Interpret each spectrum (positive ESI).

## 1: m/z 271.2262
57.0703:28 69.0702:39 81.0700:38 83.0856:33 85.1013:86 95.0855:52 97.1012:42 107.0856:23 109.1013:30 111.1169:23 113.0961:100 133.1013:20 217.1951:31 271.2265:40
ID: C16H31O3+; most likely C16H30O3 as [M+H]+. No structure assigned. RT 5.3 min.
Peak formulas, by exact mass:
  271.2265 precursor
  217.1951 C16H25+ (3 H2O lost)
  133.1013 C10H13+
  113.0961 C7H13O+
  111.1169 C8H15+
  109.1013 C8H13+
  107.0856 C8H11+
  97.1012 C7H13+
  95.0855 C7H11+
  85.1013 C6H13+
  83.0856 C6H11+
  81.0700 C6H9+
  69.0702 C5H9+
  57.0703 C4H9+

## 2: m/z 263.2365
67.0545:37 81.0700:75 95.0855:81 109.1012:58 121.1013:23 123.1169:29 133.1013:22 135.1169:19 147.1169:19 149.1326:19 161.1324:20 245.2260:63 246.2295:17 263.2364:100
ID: Ion formula C18H31O+; adduct and structure open. RT 5.3 min.
Peak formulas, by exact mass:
  263.2364 precursor
  245.2260 C18H29+ (H2O lost)
  161.1324 C12H17+
  149.1326 C11H17+
  147.1169 C11H15+
  135.1169 C10H15+
  133.1013 C10H13+
  123.1169 C9H15+
  121.1013 C9H13+
  109.1012 C8H13+
  95.0855 C7H11+
  81.0700 C6H9+
  67.0545 C5H7+

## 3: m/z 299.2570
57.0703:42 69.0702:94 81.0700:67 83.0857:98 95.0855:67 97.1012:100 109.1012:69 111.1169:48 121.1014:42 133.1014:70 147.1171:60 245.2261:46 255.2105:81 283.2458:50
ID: Ion formula C18H35O3+; adduct and structure open. RT 5.4 min.
Peak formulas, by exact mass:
  245.2261 C18H29+ (3 H2O lost)
  147.1171 C11H15+
  133.1014 C10H13+
  121.1014 C9H13+
  111.1169 C8H15+
  109.1012 C8H13+
  97.1012 C7H13+
  95.0855 C7H11+
  83.0857 C6H11+
  81.0700 C6H9+
  69.0702 C5H9+
  57.0703 C4H9+

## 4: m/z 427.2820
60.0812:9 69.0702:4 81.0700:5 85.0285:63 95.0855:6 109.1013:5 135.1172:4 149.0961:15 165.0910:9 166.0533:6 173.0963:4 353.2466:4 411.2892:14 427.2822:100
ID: [M+Na]+ of C25H40O4: methyl (3alpha)-3-hydroxy-12-oxocholan-24-oate, COC(=O)CCC(C)C1CCC2C3CCC4CC(O)CCC4(C)C3CC(=O)C12C, or an isomer much like it. This ion alone may not settle the call. RT 5.3 min.
Peak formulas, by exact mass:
  427.2822 precursor
  173.0963 C12H13O+
  165.0910 C10H13O2+
  149.0961 C10H13O+
  135.1172 C10H15+
  109.1013 C8H13+
  95.0855 C7H11+
  85.0285 C4H5O2+
  81.0700 C6H9+
  69.0702 C5H9+

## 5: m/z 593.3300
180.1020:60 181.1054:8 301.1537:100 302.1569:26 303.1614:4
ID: Ion formula C33H45N4O6+; adduct and structure open. RT 5.4 min.
Peak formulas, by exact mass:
  301.1537 C17H21N2O3+
  180.1020 C10H14NO2+

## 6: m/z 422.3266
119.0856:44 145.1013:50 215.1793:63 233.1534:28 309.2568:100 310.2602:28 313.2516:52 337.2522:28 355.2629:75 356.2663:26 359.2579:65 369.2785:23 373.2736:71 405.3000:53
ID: Ion formula C25H44NO4+; adduct and structure open. Class: Steroids and steroid derivatives. RT 5.3 min.
Peak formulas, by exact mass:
  405.3000 C25H41O4+ (NH3 lost)
  373.2736 C24H37O3+ (CH7NO lost)
  369.2785 C25H37O2+ (2 H2O + NH3 lost)
  359.2579 C23H35O3+ (C2H9NO lost)
  355.2629 C24H35O2+ (CH9NO2 lost)
  337.2522 C24H33O+ (CH11NO3 lost)
  313.2516 C22H33O+
  309.2568 C23H33+
  233.1534 C15H21O2+
  215.1793 C16H23+
  145.1013 C11H13+
  119.0856 C9H11+

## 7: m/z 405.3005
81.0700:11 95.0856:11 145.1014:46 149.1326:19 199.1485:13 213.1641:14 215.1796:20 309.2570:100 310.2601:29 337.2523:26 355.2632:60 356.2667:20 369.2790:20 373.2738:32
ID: [M+H]+ of methyl (3alpha)-3-hydroxy-12-oxocholan-24-oate (C25H40O4); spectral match. COC(=O)CCC(C)C1CCC2C3CCC4CC(O)CCC4(C)C3CC(=O)C12C Co-elutes with scan 6, which gives this ion as a fragment: possibly formed in the source. RT 5.3 min.
Peak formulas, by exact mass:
  373.2738 C24H37O3+ (CH4O lost)
  369.2790 C25H37O2+ (2 H2O lost)
  355.2632 C24H35O2+ (CH6O2 lost)
  337.2523 C24H33O+ (CH8O3 lost)
  309.2570 C23H33+ (C2H8O4 lost)
  215.1796 C16H23+
  213.1641 C16H21+
  199.1485 C15H19+
  149.1326 C11H17+
  145.1014 C11H13+
  95.0856 C7H11+
  81.0700 C6H9+

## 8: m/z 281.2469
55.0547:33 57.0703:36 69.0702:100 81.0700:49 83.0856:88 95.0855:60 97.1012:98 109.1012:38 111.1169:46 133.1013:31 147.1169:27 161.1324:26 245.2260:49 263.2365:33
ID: Ion formula C18H33O2+; adduct and structure open. RT 5.3 min.
Peak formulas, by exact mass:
  263.2365 C18H31O+ (H2O lost)
  245.2260 C18H29+ (2 H2O lost)
  147.1169 C11H15+
  133.1013 C10H13+
  111.1169 C8H15+
  109.1012 C8H13+
  97.1012 C7H13+
  95.0855 C7H11+
  83.0856 C6H11+
  81.0700 C6H9+
  69.0702 C5H9+
  57.0703 C4H9+
  55.0547 C4H7+

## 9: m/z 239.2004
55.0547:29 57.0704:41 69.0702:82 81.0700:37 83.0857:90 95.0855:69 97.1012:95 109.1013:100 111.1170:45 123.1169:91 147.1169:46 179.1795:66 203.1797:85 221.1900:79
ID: Ion formula C15H27O2+; adduct and structure open. RT 5.4 min.
Peak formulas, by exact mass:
  221.1900 C15H25O+ (H2O lost)
  203.1797 C15H23+ (2 H2O lost)
  179.1795 C13H23+ (C2H4O2 lost)
  123.1169 C9H15+
  111.1170 C8H15+
  109.1013 C8H13+
  97.1012 C7H13+
  95.0855 C7H11+
  83.0857 C6H11+
  81.0700 C6H9+
  69.0702 C5H9+
  57.0704 C4H9+
  55.0547 C4H7+

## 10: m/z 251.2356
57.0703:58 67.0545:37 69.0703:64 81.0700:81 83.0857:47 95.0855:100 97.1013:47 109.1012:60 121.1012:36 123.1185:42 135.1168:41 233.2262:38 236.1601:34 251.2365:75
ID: Ion formula C17H31O+; adduct and structure open. RT 5.4 min.
Peak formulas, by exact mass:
  251.2365 precursor
  233.2262 C17H29+ (H2O lost)
  135.1168 C10H15+
  121.1012 C9H13+
  109.1012 C8H13+
  97.1013 C7H13+
  95.0855 C7H11+
  83.0857 C6H11+
  81.0700 C6H9+
  69.0703 C5H9+
  67.0545 C5H7+
  57.0703 C4H9+

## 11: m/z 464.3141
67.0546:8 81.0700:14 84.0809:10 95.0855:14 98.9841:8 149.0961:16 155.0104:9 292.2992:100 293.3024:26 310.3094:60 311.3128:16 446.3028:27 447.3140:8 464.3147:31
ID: C23H46NO6P, [M+H]+: LPE O-18:2 or an isomer (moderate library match). RT 5.3 min.
Peak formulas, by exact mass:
  464.3147 precursor
  446.3028 C23H45NO5P+ (H2O lost)
  310.3094 C20H40NO+
  292.2992 C20H38N+
  155.0104 C3H8O5P+
  98.9841 H4O4P+
  95.0855 C7H11+
  84.0809 C5H10N+
  81.0700 C6H9+

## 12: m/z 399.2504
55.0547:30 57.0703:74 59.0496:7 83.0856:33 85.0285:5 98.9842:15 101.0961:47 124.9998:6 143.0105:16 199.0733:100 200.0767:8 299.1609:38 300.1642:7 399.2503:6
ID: Best structure, with high confidence: Tri(butoxyethyl)phosphate, CCCCOCCOP(=O)(OCCOCCCC)OCCOCCCC (C18H39O7P, [M+H]+). RT 5.3 min.
Chance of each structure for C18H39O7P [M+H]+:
  96% Tri(butoxyethyl)phosphate, CCCCOCCOP(=O)(OCCOCCCC)OCCOCCCC
  4% something else
Peak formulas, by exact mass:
  399.2503 precursor
  299.1609 C12H28O6P+ (piece *OP(=O)(OCCOCCCC)OCCOCCCC)
  199.0733 C6H16O5P+
  143.0105 C2H8O5P+
  124.9998 C2H6O4P+
  101.0961 C6H13O+ (piece *CCOCCCC)
  98.9842 H4O4P+
  85.0285 C4H5O2+
  83.0856 C6H11+
  59.0496 C3H7O+
  57.0703 C4H9+ (piece *CCCC)
  55.0547 C4H7+

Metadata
Organism: Mus musculus
MS platform: Q Exactive
Genotype: Ldlr knockout
Medium: high-fat diet
Treatment: air (control)
Material: feces
Method: RPLC positive mode Q Exactive
Time: age 13.5 weeks
Health: healthy
Dataset: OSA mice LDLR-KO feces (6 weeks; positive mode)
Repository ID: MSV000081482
